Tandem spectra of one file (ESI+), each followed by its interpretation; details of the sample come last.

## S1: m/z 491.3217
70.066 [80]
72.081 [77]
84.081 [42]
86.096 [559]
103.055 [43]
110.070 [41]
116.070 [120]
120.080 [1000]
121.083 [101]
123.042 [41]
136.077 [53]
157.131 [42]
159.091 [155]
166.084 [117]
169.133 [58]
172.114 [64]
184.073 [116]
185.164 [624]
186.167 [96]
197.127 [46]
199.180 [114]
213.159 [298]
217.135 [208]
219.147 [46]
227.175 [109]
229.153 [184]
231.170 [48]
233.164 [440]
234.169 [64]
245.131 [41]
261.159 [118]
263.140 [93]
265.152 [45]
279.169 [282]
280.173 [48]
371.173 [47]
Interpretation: Ion C26H43N4O5+, likely [M+H]+ of C26H42N4O5; structure open. Class: Polypeptides. (p = 0.96). Eluted at 245 s.
Peak assignments: m/z 72.081 C4H10N+; m/z 86.096 C5H12N+; m/z 103.055 C8H7+; m/z 110.070 C5H8N3+; m/z 116.070 C5H10NO2+; m/z 159.091 C10H11N2+; m/z 169.133 C9H17N2O+; m/z 184.073 C10H8N4+•; m/z 185.164 C10H21N2O+; m/z 197.127 C10H17N2O2+; m/z 199.180 C11H23N2O+; m/z 213.159 C11H21N2O2+; m/z 227.175 C12H23N2O2+; m/z 229.153 C11H21N2O3+; m/z 231.170 C11H23N2O3+; m/z 233.164 C14H21N2O+; m/z 245.131 C19H17+; m/z 261.159 C15H21N2O2+; m/z 279.169 C15H23N2O3+

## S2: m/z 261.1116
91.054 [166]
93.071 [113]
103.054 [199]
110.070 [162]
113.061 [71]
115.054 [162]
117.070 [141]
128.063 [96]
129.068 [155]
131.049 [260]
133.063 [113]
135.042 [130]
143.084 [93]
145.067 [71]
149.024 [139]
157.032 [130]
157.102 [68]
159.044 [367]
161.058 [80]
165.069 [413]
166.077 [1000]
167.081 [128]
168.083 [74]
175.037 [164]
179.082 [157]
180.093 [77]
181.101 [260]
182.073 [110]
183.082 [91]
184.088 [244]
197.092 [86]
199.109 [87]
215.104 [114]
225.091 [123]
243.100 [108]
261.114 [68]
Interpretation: Composition C15H17O4+; not identified further. (p = 0.98). Eluted at 236 s.
Peak assignments: m/z 91.054 C7H7+ (loss of C8H10O4); m/z 103.054 C8H7+ (loss of C7H10O4); m/z 115.054 C9H7+ (loss of C6H10O4); m/z 117.070 C9H9+ (loss of C6H8O4); m/z 129.068 C10H9+ (loss of C5H8O4); m/z 131.049 C9H7O+ (loss of C6H10O3); m/z 133.063 C9H9O+ (loss of C6H8O3); m/z 143.084 C11H11+ (loss of C4H6O4); m/z 149.024 C8H5O3+ (loss of C7H12O); m/z 159.044 C10H7O2+ (loss of C5H10O2); m/z 165.069 C13H9+ (loss of C2H8O4); m/z 166.077 C13H10+•; m/z 181.101 C14H13+ (loss of CH4O4); m/z 184.088 C13H12O+•; m/z 243.100 C15H15O3+ (loss of H2O); m/z 261.114 C15H17O4+ precursor

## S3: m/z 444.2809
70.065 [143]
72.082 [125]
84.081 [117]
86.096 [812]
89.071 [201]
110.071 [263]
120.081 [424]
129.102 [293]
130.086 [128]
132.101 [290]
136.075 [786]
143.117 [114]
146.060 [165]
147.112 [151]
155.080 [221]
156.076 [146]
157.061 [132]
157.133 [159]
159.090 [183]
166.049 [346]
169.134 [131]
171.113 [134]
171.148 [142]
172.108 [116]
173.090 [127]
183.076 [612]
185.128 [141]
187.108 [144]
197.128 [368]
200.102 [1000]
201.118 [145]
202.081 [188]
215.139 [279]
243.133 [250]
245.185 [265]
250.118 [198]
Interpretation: Ion C20H38N5O6+, likely [M+H]+ of C20H37N5O6; structure open. (p = 0.94). Eluted at 190 s.
Peak assignments: m/z 70.065 C4H8N+; m/z 84.081 C5H10N+; m/z 86.096 C5H12N+; m/z 89.071 C3H9N2O+; m/z 110.071 C5H8N3+; m/z 129.102 C6H13N2O+; m/z 130.086 C6H12NO2+; m/z 132.101 C6H14NO2+; m/z 136.075 C8H10NO+; m/z 143.117 C7H15N2O+; m/z 146.060 C9H8NO+; m/z 147.112 C6H15N2O2+; m/z 155.080 C7H11N2O2+; m/z 156.076 C6H10N3O2+; m/z 157.133 C8H17N2O+; m/z 159.090 C10H11N2+; m/z 166.049 C8H8NO3+; m/z 171.113 C8H15N2O2+; m/z 171.148 C9H19N2O+; m/z 172.108 C7H14N3O2+; m/z 183.076 C8H11N2O3+; m/z 185.128 C9H17N2O2+; m/z 187.108 C8H15N2O3+; m/z 197.128 C10H17N2O2+; m/z 200.102 C8H14N3O3+; m/z 202.081 C7H12N3O4+; m/z 215.139 C10H19N2O3+; m/z 243.133 C11H19N2O4+; m/z 245.185 C12H25N2O3+ (loss of C8H13N3O3)

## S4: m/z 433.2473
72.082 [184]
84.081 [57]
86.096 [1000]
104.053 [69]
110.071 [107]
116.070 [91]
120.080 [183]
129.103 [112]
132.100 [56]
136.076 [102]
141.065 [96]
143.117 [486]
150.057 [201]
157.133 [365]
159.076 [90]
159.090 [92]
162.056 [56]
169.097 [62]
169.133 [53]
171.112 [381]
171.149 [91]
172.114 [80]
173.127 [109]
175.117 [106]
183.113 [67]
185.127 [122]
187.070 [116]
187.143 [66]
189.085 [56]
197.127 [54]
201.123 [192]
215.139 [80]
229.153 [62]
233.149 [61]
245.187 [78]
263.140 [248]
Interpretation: Ion C19H37N4O5S+, likely [M+H]+ of C19H36N4O5S; structure open. Class: Polypeptides. (p = 0.96). Eluted at 194 s.
Peak assignments: m/z 84.081 C5H10N+; m/z 86.096 C5H12N+; m/z 104.053 C4H10NS+; m/z 110.071 C5H8N3+; m/z 116.070 C5H10NO2+; m/z 129.103 C6H13N2O+; m/z 141.065 C6H9N2O2+; m/z 143.117 C7H15N2O+; m/z 150.057 C5H12NO2S+; m/z 157.133 C8H17N2O+; m/z 159.076 C6H11N2O3+; m/z 169.097 C8H13N2O2+; m/z 169.133 C9H17N2O+; m/z 171.112 C8H15N2O2+; m/z 171.149 C9H19N2O+; m/z 173.127 C8H17N2O2+; m/z 175.117 C6H15N4O2+; m/z 185.127 C9H17N2O2+; m/z 187.143 C9H19N2O2+; m/z 197.127 C10H17N2O2+; m/z 201.123 C9H17N2O3+; m/z 215.139 C10H19N2O3+; m/z 229.153 C11H21N2O3+; m/z 233.149 C10H21N2O4+; m/z 263.140 C11H23N2O3S+ (loss of C8H14N2O2)

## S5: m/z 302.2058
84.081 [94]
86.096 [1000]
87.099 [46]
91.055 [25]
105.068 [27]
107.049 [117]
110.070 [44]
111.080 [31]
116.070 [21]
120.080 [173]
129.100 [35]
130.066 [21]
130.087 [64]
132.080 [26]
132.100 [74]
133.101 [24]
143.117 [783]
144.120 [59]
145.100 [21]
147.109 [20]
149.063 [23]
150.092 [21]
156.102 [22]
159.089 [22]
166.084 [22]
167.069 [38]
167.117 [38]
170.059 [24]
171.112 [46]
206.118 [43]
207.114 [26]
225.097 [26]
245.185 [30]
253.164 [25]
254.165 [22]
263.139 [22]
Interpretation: Ion C14H28N3O4+, likely [M+H]+ of C14H27N3O4; structure open. (p = 0.92). Eluted at 196 s.
Peak assignments: m/z 84.081 C5H10N+; m/z 86.096 C5H12N+; m/z 107.049 C7H7O+ (loss of C7H21N3O3); m/z 110.070 C5H8N3+ (loss of C9H20O4); m/z 130.087 C6H12NO2+ (loss of C8H16N2O2); m/z 143.117 C7H15N2O+ (loss of C7H13NO3); m/z 171.112 C8H15N2O2+ (loss of C6H13NO2)
Structure candidates for C14H27N3O4 [M+H]+, most likely first: Gly-Ile-Ile, CCC(C)C(NC(=O)C(NC(=O)CN)C(C)CC)C(=O)O 0.17; Gly-Leu-Ile, CCC(C)C(NC(=O)C(CC(C)C)NC(=O)CN)C(=O)O 0.05; Gly-Ile-Leu, CCC(C)C(NC(=O)CN)C(=O)NC(CC(C)C)C(=O)O 0.04; other 0.74

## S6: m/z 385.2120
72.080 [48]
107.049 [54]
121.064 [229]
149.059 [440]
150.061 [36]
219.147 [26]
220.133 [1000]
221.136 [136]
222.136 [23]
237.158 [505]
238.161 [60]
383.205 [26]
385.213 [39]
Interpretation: Composition C22H29N2O4+; not identified further. (p = 0.99). Eluted at 237 s.
Peak assignments: m/z 72.080 C4H10N+; m/z 107.049 C7H7O+; m/z 121.064 C8H9O+; m/z 149.059 C9H9O2+; m/z 220.133 C13H18NO2+ (loss of C9H11NO2); m/z 237.158 C13H21N2O2+ (loss of C9H8O2)

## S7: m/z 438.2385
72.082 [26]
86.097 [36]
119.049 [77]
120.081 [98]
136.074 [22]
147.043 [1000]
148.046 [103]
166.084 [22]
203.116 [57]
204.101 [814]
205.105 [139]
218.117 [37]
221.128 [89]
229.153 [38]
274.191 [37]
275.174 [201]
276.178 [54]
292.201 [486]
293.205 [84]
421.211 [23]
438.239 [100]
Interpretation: Dicoumaroyl Spermidine, C25H31N3O4, [M+H]+, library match (level 2). SMILES O=C(C=Cc1ccc(O)cc1)NCCCCNCCCNC(=O)C=Cc1ccc(O)cc1 Regioisomers cannot be ruled out by MS2. Eluted at 209 s.
Peak assignments: m/z 119.049 C8H7O+ from *C=Cc1ccc(O)cc1; m/z 147.043 C9H7O2+ coumaroyl acylium; m/z 203.116 C12H15N2O+; m/z 204.101 C12H14NO2+ from *CCCNC(=O)C=Cc1ccc(O)cc1; m/z 221.128 C12H17N2O2+ from *NCCCNC(=O)C=Cc1ccc(O)cc1; m/z 274.191 C16H24N3O+ (loss of C9H8O3); m/z 275.174 C16H23N2O2+ (loss of C9H9NO2); m/z 292.201 C16H26N3O2+ (loss of C9H6O2); m/z 421.211 C25H29N2O4+ (loss of NH3); m/z 438.239 C25H32N3O4+ precursor

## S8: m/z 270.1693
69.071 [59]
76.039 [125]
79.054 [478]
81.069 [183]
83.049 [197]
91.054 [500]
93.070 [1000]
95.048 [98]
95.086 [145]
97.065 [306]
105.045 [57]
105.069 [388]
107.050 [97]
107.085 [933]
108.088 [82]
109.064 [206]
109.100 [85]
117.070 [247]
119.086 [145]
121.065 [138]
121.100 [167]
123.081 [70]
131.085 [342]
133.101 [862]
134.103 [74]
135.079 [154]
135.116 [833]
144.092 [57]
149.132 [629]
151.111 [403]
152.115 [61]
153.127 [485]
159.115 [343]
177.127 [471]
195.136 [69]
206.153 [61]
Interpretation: Ion C14H24NO4+, likely [M+H]+ of C14H23NO4; structure open. (p = 0.96). Eluted at 226 s.
Peak assignments: m/z 76.039 C2H6NO2+ (loss of C12H18O2); m/z 79.054 C6H7+ (loss of C8H17NO4); m/z 81.069 C6H9+ (loss of C8H15NO4); m/z 83.049 C5H7O+ (loss of C9H17NO3); m/z 91.054 C7H7+ (loss of C7H17NO4); m/z 93.070 C7H9+ (loss of C7H15NO4); m/z 95.048 C6H7O+ (loss of C8H17NO3); m/z 95.086 C7H11+ (loss of C7H13NO4); m/z 97.065 C6H9O+ (loss of C8H15NO3); m/z 105.069 C8H9+ (loss of C6H15NO4); m/z 107.050 C7H7O+ (loss of C7H17NO3); m/z 107.085 C8H11+ (loss of C6H13NO4); m/z 109.064 C7H9O+ (loss of C7H15NO3); m/z 109.100 C8H13+ (loss of C6H11NO4); m/z 117.070 C9H9+ (loss of C5H15NO4); m/z 119.086 C9H11+ (loss of C5H13NO4); m/z 121.065 C8H9O+ (loss of C6H15NO3); m/z 121.100 C9H13+ (loss of C5H11NO4); m/z 123.081 C8H11O+ (loss of C6H13NO3); m/z 131.085 C10H11+ (loss of C4H13NO4); m/z 133.101 C10H13+ (loss of C4H11NO4); m/z 135.079 C9H11O+ (loss of C5H13NO3); m/z 135.116 C10H15+ (loss of C4H9NO4); m/z 149.132 C11H17+ (loss of C3H7NO4); m/z 151.111 C10H15O+ (loss of C4H9NO3); m/z 153.127 C10H17O+ (loss of C4H7NO3); m/z 159.115 C12H15+ (loss of C2H9NO4); m/z 177.127 C12H17O+ (loss of C2H7NO3); m/z 206.153 C13H20NO+ (loss of CH2O2 + H2O)
Structure candidates for C14H23NO4 [M+H]+, most likely first: CCCCCC1C(=O)CCC1CC(=O)NCC(=O)O (in silico) 0.12; other 0.88

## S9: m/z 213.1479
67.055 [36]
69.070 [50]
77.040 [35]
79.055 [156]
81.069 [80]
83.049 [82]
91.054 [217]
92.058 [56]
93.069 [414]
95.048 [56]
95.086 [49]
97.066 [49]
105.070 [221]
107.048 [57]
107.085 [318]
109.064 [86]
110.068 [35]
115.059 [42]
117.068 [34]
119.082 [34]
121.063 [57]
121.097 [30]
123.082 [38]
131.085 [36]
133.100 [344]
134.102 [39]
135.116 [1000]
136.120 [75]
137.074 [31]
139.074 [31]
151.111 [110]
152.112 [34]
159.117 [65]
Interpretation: Composition C12H21O3+; not identified further. (p = 1.00). Eluted at 194 s.
Peak assignments: m/z 69.070 C5H9+ (loss of C7H12O3); m/z 81.069 C6H9+ (loss of C6H12O3); m/z 83.049 C5H7O+ (loss of C7H14O2); m/z 91.054 C7H7+ (loss of C5H14O3); m/z 93.069 C7H9+ (loss of C5H12O3); m/z 95.048 C6H7O+ (loss of C6H14O2); m/z 105.070 C8H9+ (loss of C4H12O3); m/z 107.048 C7H7O+ (loss of C5H14O2); m/z 107.085 C8H11+ (loss of C4H10O3); m/z 109.064 C7H9O+ (loss of C5H12O2); m/z 133.100 C10H13+ (loss of C2H8O3); m/z 135.116 C10H15+ (loss of C2H6O3); m/z 151.111 C10H15O+ (loss of C2H6O2); m/z 159.117 C12H15+ (loss of 3 H2O)
Structure candidates for C12H20O3 [M+H]+, most likely first: Dihydrojasmonic Acid, CCCCCC1C(=O)CCC1CC(=O)O 0.19; other 0.81

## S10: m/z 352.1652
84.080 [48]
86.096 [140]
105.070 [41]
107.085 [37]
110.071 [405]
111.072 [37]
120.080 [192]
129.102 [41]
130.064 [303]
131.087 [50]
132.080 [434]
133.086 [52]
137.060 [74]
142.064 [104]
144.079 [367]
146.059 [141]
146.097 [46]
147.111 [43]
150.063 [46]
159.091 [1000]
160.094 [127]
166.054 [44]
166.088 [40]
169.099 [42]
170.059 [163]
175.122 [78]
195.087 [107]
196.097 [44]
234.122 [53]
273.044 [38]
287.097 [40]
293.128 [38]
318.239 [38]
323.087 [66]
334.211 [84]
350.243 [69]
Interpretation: Tentative: Trp-Phe (C20H21N3O3, [M+H]+), NC(Cc1c[nH]c2ccccc12)C(=O)NC(Cc1ccccc1)C(=O)O, or a close isomer. Eluted at 218 s.
Peak assignments: m/z 110.071 C5H8N3+; m/z 130.064 C9H8N+; m/z 132.080 C9H10N+; m/z 142.064 C10H8N+; m/z 146.059 C9H8NO+; m/z 159.091 C10H11N2+ (loss of C10H11NO3); m/z 170.059 C11H8NO+ (loss of C9H14N2O2)

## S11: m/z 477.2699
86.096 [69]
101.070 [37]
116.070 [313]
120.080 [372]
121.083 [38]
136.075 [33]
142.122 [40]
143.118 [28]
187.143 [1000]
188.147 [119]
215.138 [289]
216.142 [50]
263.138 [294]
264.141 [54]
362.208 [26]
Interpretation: Ion C24H37N4O6+, likely [M+H]+ of C24H36N4O6; structure open. (p = 0.99). Eluted at 214 s.
Peak assignments: m/z 86.096 C5H12N+; m/z 116.070 C5H10NO2+; m/z 187.143 C9H19N2O2+; m/z 215.138 C10H19N2O3+; m/z 263.138 C14H19N2O3+
Structure candidates for C24H36N4O6 [M+H]+, most likely first: CCC(C)C(NC(=O)C(N)C(C)O)C(=O)NC(Cc1ccccc1)C(=O)N1CCCC1C(=O)O (in silico) 0.13; CC(C)CC(NC(=O)C(N)C(C)O)C(=O)NC(Cc1ccccc1)C(=O)N1CCCC1C(=O)O (in silico) 0.08; other 0.79

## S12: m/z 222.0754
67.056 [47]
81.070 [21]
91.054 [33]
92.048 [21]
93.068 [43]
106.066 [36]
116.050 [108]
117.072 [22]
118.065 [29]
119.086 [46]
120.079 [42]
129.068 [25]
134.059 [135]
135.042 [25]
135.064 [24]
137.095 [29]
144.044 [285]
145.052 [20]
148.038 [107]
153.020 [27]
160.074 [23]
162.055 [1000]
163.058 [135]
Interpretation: Ion C11H12NO4+, likely [M+H]+ of C11H11NO4; structure open. (p = 0.96). Eluted at 196 s.
Peak assignments: m/z 116.050 C8H6N+ (loss of C3H6O4); m/z 119.086 C9H11+ (loss of C2HNO4); m/z 134.059 C8H8NO+ (loss of C3H4O3); m/z 144.044 C9H6NO+ (loss of C2H6O3); m/z 148.038 C8H6NO2+ (loss of C3H6O2); m/z 162.055 C9H8NO2+ (loss of C2H4O2)
Structure candidates for C11H11NO4 [M+H]+, most likely first: 3,5-dihydroxy-3-(2-oxopropyl)-1H-indol-2-one, CC(=O)CC1(O)C(=O)Nc2ccc(O)cc21 0.22; Methyl 5-hydroxyoxindole-3-acetate, COC(=O)CC1C(=O)Nc2ccc(O)cc21 0.16; (7-hydroxy-2-oxo-3,4-dihydro-1H-quinolin-3-yl) acetate, CC(=O)OC1Cc2ccc(O)cc2NC1=O 0.03; other 0.59

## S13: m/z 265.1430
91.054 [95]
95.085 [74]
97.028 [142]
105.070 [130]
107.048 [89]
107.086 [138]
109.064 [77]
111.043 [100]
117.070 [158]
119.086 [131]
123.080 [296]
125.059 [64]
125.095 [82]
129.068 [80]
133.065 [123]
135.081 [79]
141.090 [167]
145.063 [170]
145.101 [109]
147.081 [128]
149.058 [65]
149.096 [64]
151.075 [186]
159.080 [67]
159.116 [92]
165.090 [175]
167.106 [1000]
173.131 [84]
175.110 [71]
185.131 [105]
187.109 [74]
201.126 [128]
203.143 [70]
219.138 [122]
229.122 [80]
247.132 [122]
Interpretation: Composition C15H21O4+; not identified further. (p = 1.00). Eluted at 230 s.
Peak assignments: m/z 91.054 C7H7+ (loss of C8H14O4); m/z 95.085 C7H11+ (loss of C8H10O4); m/z 97.028 C5H5O2+ (loss of C10H16O2); m/z 105.070 C8H9+ (loss of C7H12O4); m/z 107.048 C7H7O+ (loss of C8H14O3); m/z 107.086 C8H11+ (loss of C7H10O4); m/z 109.064 C7H9O+ (loss of C8H12O3); m/z 111.043 C6H7O2+ (loss of C9H14O2); m/z 117.070 C9H9+ (loss of C6H12O4); m/z 123.080 C8H11O+ (loss of C7H10O3); m/z 125.059 C7H9O2+ (loss of C8H12O2); m/z 125.095 C8H13O+ (loss of C7H8O3); m/z 133.065 C9H9O+ (loss of C6H12O3); m/z 135.081 C9H11O+ (loss of C6H10O3); m/z 141.090 C8H13O2+ (loss of C7H8O2); m/z 145.101 C11H13+ (loss of C4H8O4); m/z 147.081 C10H11O+ (loss of C5H10O3); m/z 149.096 C10H13O+ (loss of C5H8O3); m/z 151.075 C9H11O2+ (loss of C6H10O2); m/z 159.080 C11H11O+ (loss of C4H10O3); m/z 159.116 C12H15+ (loss of C3H6O4); m/z 165.090 C10H13O2+ (loss of C5H8O2); m/z 167.106 C10H15O2+ (loss of C5H6O2); m/z 173.131 C13H17+ (loss of C2H4O4); m/z 185.131 C14H17+ (loss of CH4O4); m/z 201.126 C14H17O+ (loss of CH2O2 + H2O); m/z 203.143 C14H19O+ (loss of CH2O3); m/z 219.138 C14H19O2+ (loss of CH2O2); m/z 229.122 C15H17O2+ (loss of 2 H2O); m/z 247.132 C15H19O3+ (loss of H2O)

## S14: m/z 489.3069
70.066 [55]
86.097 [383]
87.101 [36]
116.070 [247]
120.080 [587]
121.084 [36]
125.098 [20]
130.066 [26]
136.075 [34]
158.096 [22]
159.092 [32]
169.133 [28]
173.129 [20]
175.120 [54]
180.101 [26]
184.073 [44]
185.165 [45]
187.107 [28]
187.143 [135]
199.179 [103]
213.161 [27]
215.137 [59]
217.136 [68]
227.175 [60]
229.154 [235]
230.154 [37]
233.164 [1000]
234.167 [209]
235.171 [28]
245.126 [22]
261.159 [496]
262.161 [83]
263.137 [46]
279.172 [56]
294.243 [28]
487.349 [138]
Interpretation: Ion C26H41N4O5+, likely [M+H]+ of C26H40N4O5; structure open. (p = 0.97). Eluted at 241 s.
Peak assignments: m/z 70.066 C4H8N+; m/z 86.097 C5H12N+; m/z 116.070 C5H10NO2+; m/z 185.165 C10H21N2O+; m/z 187.143 C9H19N2O2+; m/z 199.179 C11H23N2O+; m/z 215.137 C10H19N2O3+; m/z 227.175 C12H23N2O2+; m/z 229.154 C11H21N2O3+; m/z 233.164 C14H21N2O+; m/z 261.159 C15H21N2O2+; m/z 263.137 C14H19N2O3+

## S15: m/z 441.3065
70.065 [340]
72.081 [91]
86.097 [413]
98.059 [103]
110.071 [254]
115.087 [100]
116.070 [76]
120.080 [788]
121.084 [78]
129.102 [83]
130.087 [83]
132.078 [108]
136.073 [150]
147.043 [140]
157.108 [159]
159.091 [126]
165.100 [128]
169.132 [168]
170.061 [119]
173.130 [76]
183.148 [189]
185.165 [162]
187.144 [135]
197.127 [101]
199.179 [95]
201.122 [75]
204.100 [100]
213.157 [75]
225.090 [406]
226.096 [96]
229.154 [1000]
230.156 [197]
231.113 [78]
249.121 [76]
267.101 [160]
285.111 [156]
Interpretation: Ion C22H41N4O5+, likely [M+H]+ of C22H40N4O5; structure open. (p = 0.92). Eluted at 215 s.
Peak assignments: m/z 70.065 C4H8N+; m/z 72.081 C4H10N+; m/z 86.097 C5H12N+; m/z 98.059 C5H8NO+; m/z 110.071 C5H8N3+; m/z 116.070 C5H10NO2+; m/z 129.102 C6H13N2O+; m/z 147.043 C9H7O2+; m/z 157.108 C6H13N4O+; m/z 159.091 C10H11N2+; m/z 169.132 C9H17N2O+; m/z 183.148 C10H19N2O+; m/z 185.165 C10H21N2O+; m/z 187.144 C9H19N2O2+; m/z 197.127 C10H17N2O2+; m/z 201.122 C9H17N2O3+; m/z 204.100 C12H14NO2+; m/z 225.090 C15H13O2+; m/z 229.154 C11H21N2O3+

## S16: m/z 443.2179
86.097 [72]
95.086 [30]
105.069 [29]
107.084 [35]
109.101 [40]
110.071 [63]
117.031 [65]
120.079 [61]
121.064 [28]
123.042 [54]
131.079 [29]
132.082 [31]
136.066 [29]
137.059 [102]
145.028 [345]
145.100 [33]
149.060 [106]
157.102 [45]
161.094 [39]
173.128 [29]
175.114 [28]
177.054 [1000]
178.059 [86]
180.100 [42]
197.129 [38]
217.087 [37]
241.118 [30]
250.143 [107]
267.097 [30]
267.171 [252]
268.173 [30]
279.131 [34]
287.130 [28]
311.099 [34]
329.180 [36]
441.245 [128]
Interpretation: Composition C24H31N2O6+; not identified further. (p = 0.95). Eluted at 245 s.
Peak assignments: m/z 86.097 C5H12N+; m/z 109.101 C8H13+; m/z 137.059 C8H9O2+; m/z 145.028 C9H5O2+; m/z 149.060 C9H9O2+; m/z 177.054 C10H9O3+; m/z 250.143 C14H20NO3+ (loss of C10H11NO3)

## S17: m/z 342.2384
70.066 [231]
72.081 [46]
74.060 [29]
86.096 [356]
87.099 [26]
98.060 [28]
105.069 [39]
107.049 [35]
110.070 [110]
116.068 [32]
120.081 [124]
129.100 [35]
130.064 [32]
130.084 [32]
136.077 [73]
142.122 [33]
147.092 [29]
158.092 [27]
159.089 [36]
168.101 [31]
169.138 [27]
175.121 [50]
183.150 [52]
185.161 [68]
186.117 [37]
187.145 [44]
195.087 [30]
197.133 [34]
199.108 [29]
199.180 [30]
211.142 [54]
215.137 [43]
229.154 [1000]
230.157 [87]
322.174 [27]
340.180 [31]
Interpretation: diprotin A, CCC(C)C(N)C(=O)N1CCCC1C(=O)NC(C(=O)O)C(C)CC or a close isomer (C17H31N3O4, [M+H]+). Class: Carboxylic acids and derivatives. (p = 0.91). Eluted at 200 s.
Peak assignments: m/z 70.066 C4H8N+; m/z 72.081 C4H10N+; m/z 86.096 C5H12N+; m/z 215.137 C10H19N2O3+ (loss of C7H13NO); m/z 229.154 C11H21N2O3+ (loss of C6H11NO)
Structure candidates for C17H31N3O4 [M+H]+, most likely first: diprotin A, CCC(C)C(N)C(=O)N1CCCC1C(=O)NC(C(=O)O)C(C)CC 0.14; Leu-Pro-Ile, CCC(C)C(NC(=O)C1CCCN1C(=O)C(N)CC(C)C)C(=O)O 0.04; Ile-Pro-Leu, CCC(C)C(N)C(=O)N1CCCC1C(=O)NC(CC(C)C)C(=O)O 0.04; other 0.78

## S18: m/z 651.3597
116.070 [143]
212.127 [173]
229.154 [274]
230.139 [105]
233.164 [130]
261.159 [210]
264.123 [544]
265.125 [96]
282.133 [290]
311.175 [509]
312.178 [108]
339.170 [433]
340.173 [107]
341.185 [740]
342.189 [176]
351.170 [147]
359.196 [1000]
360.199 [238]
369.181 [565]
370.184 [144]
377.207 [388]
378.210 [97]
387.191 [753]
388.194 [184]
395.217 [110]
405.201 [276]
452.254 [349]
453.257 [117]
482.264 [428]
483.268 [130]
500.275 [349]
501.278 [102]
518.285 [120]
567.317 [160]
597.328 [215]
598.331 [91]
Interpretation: Ion C32H51N4O10+, likely [M+H]+ of C32H50N4O10; structure open. Class: Carboxylic acids and derivatives. (p = 0.94). Eluted at 233 s.
Peak assignments: m/z 116.070 C5H10NO2+; m/z 212.127 C11H18NO3+; m/z 229.154 C11H21N2O3+; m/z 230.139 C11H20NO4+; m/z 233.164 C14H21N2O+; m/z 261.159 C15H21N2O2+; m/z 264.123 C14H18NO4+; m/z 282.133 C14H20NO5+; m/z 311.175 C19H23N2O2+; m/z 339.170 C20H23N2O3+; m/z 341.185 C20H25N2O3+; m/z 351.170 C21H23N2O3+; m/z 359.196 C20H27N2O4+; m/z 369.181 C21H25N2O4+; m/z 377.207 C20H29N2O5+; m/z 387.191 C21H27N2O5+; m/z 395.217 C20H31N2O6+; m/z 405.201 C21H29N2O6+; m/z 452.254 C28H36O5+•; m/z 482.264 C29H38O6+•; m/z 518.285 C27H40N3O7+ (loss of C5H11NO3); m/z 567.317 C31H43N4O6+ (loss of CH8O4); m/z 597.328 C32H45N4O7+ (loss of 3 H2O)
Structure candidates for C32H50N4O10 [M+H]+, most likely first: CC(C)CC(NC(=O)C(Cc1ccccc1)NCC(=O)C(O)C(O)C(O)CO)C(=O)NC(CC(C)C)C(=O)N1CCCC1C(=O)O (in silico) 0.18; other 0.82

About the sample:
Organism: Mus musculus
MS platform: maXis
Preparation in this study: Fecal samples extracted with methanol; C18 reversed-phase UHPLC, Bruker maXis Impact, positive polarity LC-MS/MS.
Extract: methanol
Material: feces
Method: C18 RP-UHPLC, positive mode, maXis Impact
Dataset: SEED Mouse Fecal
Tags: mouse, fecal, SEED
